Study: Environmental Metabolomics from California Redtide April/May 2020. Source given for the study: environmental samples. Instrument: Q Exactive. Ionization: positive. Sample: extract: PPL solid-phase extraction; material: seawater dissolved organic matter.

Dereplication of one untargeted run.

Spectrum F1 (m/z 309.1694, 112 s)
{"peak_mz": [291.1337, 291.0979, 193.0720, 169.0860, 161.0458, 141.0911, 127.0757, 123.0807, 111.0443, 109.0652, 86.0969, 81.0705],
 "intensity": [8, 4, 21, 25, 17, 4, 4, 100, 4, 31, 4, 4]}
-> Composition C17H25O5+; not identified further. Confidence 0.98.
Peak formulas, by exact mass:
m/z 81.0705 C6H9+
m/z 109.0652 C7H9O+
m/z 141.0911 C8H13O2+
m/z 161.0458 C6H9O5+
m/z 169.0860 C9H13O3+

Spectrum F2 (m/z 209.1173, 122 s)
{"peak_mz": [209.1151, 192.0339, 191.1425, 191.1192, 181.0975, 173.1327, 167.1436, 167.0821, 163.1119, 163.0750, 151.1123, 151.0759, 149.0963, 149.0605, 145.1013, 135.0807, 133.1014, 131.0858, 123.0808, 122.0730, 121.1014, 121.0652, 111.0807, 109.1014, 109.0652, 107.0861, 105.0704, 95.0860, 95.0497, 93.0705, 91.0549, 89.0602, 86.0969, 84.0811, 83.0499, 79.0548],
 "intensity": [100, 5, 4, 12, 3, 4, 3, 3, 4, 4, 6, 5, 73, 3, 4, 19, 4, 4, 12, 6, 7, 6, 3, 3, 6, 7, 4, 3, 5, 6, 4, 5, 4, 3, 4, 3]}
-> Not annotated.

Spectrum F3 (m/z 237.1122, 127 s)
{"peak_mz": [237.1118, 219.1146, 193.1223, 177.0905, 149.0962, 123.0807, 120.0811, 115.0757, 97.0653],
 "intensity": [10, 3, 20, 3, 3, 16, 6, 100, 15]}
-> Likely formula C13H16O4 ([M+H]+, ion C13H17O4+). Confidence 0.92.
Peak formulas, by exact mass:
m/z 97.0653 C6H9O+
m/z 115.0757 C6H11O2+
m/z 193.1223 C12H17O2+
m/z 237.1118 precursor

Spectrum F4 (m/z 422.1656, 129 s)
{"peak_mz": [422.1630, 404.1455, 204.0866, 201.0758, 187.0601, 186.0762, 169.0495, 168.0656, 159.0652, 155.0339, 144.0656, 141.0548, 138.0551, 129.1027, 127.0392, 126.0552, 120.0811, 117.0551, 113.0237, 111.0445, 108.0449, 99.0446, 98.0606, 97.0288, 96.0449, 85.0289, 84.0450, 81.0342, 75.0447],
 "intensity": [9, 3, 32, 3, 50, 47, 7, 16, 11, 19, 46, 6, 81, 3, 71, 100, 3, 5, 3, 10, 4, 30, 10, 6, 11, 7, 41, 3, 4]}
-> Composition C17H28NO11+; not identified further. Class: Organooxygen compounds. Confidence 1.00.
Peak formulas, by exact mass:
m/z 84.0450 C4H6NO+
m/z 85.0289 C4H5O2+
m/z 96.0449 C5H6NO+
m/z 97.0288 C5H5O2+
m/z 98.0606 C5H8NO+
m/z 99.0446 C5H7O2+
m/z 111.0445 C6H7O2+
m/z 117.0551 C5H9O3+
m/z 126.0552 C6H8NO2+
m/z 127.0392 C6H7O3+
m/z 138.0551 C7H8NO2+
m/z 141.0548 C7H9O3+
m/z 144.0656 C6H10NO3+
m/z 155.0339 C7H7O4+
m/z 159.0652 C7H11O4+
m/z 168.0656 C8H10NO3+
m/z 169.0495 C8H9O4+
m/z 186.0762 C8H12NO4+
m/z 187.0601 C8H11O5+
m/z 204.0866 C8H14NO5+
m/z 422.1630 precursor

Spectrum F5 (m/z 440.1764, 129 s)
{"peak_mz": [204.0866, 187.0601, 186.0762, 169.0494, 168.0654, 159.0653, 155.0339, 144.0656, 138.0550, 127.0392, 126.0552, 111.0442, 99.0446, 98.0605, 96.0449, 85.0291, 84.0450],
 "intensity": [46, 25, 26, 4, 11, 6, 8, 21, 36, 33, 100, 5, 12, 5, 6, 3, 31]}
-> Likely formula C17H29NO12 ([M+H]+, ion C17H30NO12+). Class: Organooxygen compounds. Confidence 0.97.
Peak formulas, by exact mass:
m/z 84.0450 C4H6NO+
m/z 96.0449 C5H6NO+
m/z 98.0605 C5H8NO+
m/z 99.0446 C5H7O2+
m/z 111.0442 C6H7O2+
m/z 126.0552 C6H8NO2+
m/z 127.0392 C6H7O3+
m/z 138.0550 C7H8NO2+
m/z 144.0656 C6H10NO3+
m/z 155.0339 C7H7O4+
m/z 159.0653 C7H11O4+
m/z 168.0654 C8H10NO3+
m/z 186.0762 C8H12NO4+
m/z 187.0601 C8H11O5+
m/z 204.0866 C8H14NO5+

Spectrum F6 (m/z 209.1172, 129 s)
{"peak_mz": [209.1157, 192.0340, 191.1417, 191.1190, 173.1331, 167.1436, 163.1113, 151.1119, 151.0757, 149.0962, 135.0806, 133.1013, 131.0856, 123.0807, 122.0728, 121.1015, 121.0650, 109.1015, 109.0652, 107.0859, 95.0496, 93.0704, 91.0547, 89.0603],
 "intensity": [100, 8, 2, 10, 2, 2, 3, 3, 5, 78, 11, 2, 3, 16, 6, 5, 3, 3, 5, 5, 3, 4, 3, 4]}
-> No confident match or formula.

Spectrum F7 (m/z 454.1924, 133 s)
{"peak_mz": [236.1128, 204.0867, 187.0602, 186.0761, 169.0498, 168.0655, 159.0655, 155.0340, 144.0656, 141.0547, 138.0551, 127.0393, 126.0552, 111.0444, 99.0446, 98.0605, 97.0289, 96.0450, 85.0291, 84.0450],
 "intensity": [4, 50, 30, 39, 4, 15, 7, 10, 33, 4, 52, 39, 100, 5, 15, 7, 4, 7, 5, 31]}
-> Composition C18H32NO12+; not identified further. Class: Organooxygen compounds. Confidence 1.00.
Peak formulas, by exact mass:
m/z 84.0450 C4H6NO+
m/z 85.0291 C4H5O2+
m/z 96.0450 C5H6NO+
m/z 97.0289 C5H5O2+
m/z 98.0605 C5H8NO+
m/z 99.0446 C5H7O2+
m/z 111.0444 C6H7O2+
m/z 126.0552 C6H8NO2+
m/z 127.0393 C6H7O3+
m/z 138.0551 C7H8NO2+
m/z 144.0656 C6H10NO3+
m/z 155.0340 C7H7O4+
m/z 159.0655 C7H11O4+
m/z 168.0655 C8H10NO3+
m/z 169.0498 C8H9O4+
m/z 186.0761 C8H12NO4+
m/z 187.0602 C8H11O5+
m/z 204.0867 C8H14NO5+
m/z 236.1128 C9H18NO6+

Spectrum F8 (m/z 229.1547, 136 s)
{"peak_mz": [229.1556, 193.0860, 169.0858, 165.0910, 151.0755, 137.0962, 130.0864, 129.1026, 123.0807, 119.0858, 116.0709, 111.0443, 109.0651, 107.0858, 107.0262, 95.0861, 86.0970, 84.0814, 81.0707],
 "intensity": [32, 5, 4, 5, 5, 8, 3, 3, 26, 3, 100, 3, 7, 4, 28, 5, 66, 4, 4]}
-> Likely formula C11H20N2O3 ([M+H]+, ion C11H21N2O3+). Class: Carboxylic acids and derivatives. Confidence 0.99.
Peak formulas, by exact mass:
m/z 81.0707 C6H9+
m/z 86.0970 C5H12N+
m/z 95.0861 C7H11+
m/z 107.0858 C8H11+
m/z 109.0651 C7H9O+
m/z 116.0709 C5H10NO2+
m/z 151.0755 C9H11O2+
m/z 165.0910 C10H13O2+
m/z 169.0858 C9H13O3+
m/z 229.1556 precursor

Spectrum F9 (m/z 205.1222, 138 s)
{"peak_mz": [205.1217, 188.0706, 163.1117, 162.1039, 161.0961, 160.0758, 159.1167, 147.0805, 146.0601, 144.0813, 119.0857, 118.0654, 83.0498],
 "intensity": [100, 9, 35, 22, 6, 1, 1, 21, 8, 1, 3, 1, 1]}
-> Composition C13H17O2+; not identified further. Confidence 0.94.
Peak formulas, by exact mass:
m/z 119.0857 C9H11+
m/z 147.0805 C10H11O+
m/z 161.0961 C11H13O+
m/z 162.1039 C11H14O+•
m/z 163.1117 C11H15O+
m/z 205.1217 precursor

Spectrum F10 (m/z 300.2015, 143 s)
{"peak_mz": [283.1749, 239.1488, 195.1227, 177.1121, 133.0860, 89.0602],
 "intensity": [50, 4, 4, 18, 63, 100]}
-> Hexaethylene glycol, OCCOCCOCCOCCOCCOCCO; C12H26O7, [M+NH4]+. No standard was run. Class: Organooxygen compounds. Confidence 0.95.
Chance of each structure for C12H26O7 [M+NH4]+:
Hexaethylene glycol, OCCOCCOCCOCCOCCOCCO 0.95
other 0.05
Peak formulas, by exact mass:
m/z 89.0602 C4H9O2+
m/z 239.1488 C10H23O6+
m/z 283.1749 C12H27O7+

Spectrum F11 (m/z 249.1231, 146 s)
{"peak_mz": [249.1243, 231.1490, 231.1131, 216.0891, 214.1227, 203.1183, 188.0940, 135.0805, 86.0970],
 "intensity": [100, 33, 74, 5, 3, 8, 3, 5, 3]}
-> Composition C13H17N2O3+; not identified further. Confidence 0.92.
Peak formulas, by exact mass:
m/z 203.1183 C12H15N2O+
m/z 231.1131 C13H15N2O2+
m/z 249.1243 precursor

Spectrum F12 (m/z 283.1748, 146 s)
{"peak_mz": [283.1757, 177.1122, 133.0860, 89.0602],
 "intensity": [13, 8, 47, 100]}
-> Neutral formula C12H26O7 ([M+H]+); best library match Hexaethylene glycol, SMILES OCCOCCOCCOCCOCCOCCO. Compound class: Organic oxygen compounds / Organooxygen compounds. May be an in-source fragment of F10.
Peak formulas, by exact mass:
m/z 89.0602 C4H9O2+
m/z 177.1122 C8H17O4+
m/z 283.1757 precursor

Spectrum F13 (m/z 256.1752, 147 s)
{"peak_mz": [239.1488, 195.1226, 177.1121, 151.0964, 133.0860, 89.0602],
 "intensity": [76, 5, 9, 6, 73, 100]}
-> pentaethylene glycol, OCCOCCOCCOCCOCCO; C10H22O6, [M+NH4]+. No standard was run. Class: Organooxygen compounds. Confidence 0.91.
Chance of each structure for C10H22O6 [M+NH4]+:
pentaethylene glycol, OCCOCCOCCOCCOCCO 0.91
other 0.09
Peak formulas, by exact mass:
m/z 89.0602 C4H9O2+
m/z 151.0964 C6H15O4+
m/z 177.1121 C8H17O4+
m/z 195.1226 C8H19O5+
m/z 239.1488 C10H23O6+

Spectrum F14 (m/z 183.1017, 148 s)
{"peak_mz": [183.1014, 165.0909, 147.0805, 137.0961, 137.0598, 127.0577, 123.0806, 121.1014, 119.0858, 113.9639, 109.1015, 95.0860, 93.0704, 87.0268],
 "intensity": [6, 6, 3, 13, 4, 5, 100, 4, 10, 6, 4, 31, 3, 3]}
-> Likely formula C10H14O3 ([M+H]+, ion C10H15O3+). Confidence 0.88.
Peak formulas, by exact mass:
m/z 95.0860 C7H11+
m/z 119.0858 C9H11+
m/z 165.0909 C10H13O2+
m/z 183.1014 precursor

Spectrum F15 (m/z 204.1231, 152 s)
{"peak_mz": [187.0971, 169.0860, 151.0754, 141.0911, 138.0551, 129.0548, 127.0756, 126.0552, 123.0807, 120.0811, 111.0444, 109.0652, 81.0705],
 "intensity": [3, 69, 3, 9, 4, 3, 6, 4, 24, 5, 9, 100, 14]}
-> Composition C9H18NO4+; not identified further. Class: Lactones. Confidence 1.00.
Peak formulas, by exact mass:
m/z 81.0705 C6H9+
m/z 109.0652 C7H9O+
m/z 111.0444 C6H7O2+
m/z 127.0756 C7H11O2+
m/z 141.0911 C8H13O2+
m/z 169.0860 C9H13O3+

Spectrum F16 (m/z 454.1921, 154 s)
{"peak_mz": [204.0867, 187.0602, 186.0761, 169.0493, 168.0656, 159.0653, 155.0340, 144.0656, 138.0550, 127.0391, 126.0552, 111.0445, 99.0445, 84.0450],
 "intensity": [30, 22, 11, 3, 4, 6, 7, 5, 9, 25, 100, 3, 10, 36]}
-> Composition C18H32NO12+; not identified further. Class: Organooxygen compounds. Confidence 1.00.
Peak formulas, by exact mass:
m/z 84.0450 C4H6NO+
m/z 99.0445 C5H7O2+
m/z 126.0552 C6H8NO2+
m/z 127.0391 C6H7O3+
m/z 138.0550 C7H8NO2+
m/z 144.0656 C6H10NO3+
m/z 155.0340 C7H7O4+
m/z 159.0653 C7H11O4+
m/z 168.0656 C8H10NO3+
m/z 186.0761 C8H12NO4+
m/z 187.0602 C8H11O5+
m/z 204.0867 C8H14NO5+

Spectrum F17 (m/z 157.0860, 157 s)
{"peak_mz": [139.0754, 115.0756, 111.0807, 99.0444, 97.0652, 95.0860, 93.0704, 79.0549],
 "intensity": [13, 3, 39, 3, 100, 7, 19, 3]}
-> Likely formula C8H12O3 ([M+H]+, ion C8H13O3+). Class: Lactones. Confidence 0.92.
Chance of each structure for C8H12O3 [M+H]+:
4-(3-oxobutyl)oxolan-2-one, CC(=O)CCC1COC(=O)C1 0.14
5-(3-oxobutyl)oxolan-2-one, CC(=O)CCC1CCC(=O)O1 0.07
5,5-dimethyl-3,3a,6,6a-tetrahydrofuro[3,2-b]furan-2-one, CC1(C)CC2OC(=O)CC2O1 0.06
other 0.73
Peak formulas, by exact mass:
m/z 93.0704 C7H9+
m/z 95.0860 C7H11+
m/z 97.0652 C6H9O+
m/z 111.0807 C7H11O+
m/z 139.0754 C8H11O2+

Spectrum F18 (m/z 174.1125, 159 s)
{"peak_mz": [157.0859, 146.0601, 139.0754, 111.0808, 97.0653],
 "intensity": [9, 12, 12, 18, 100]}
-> Likely formula C8H12O3 ([M+NH4]+, ion C8H16NO3+). Confidence 0.92.
Peak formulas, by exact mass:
m/z 97.0653 C6H9O+
m/z 111.0808 C7H11O+
m/z 139.0754 C8H11O2+
m/z 157.0859 C8H13O3+
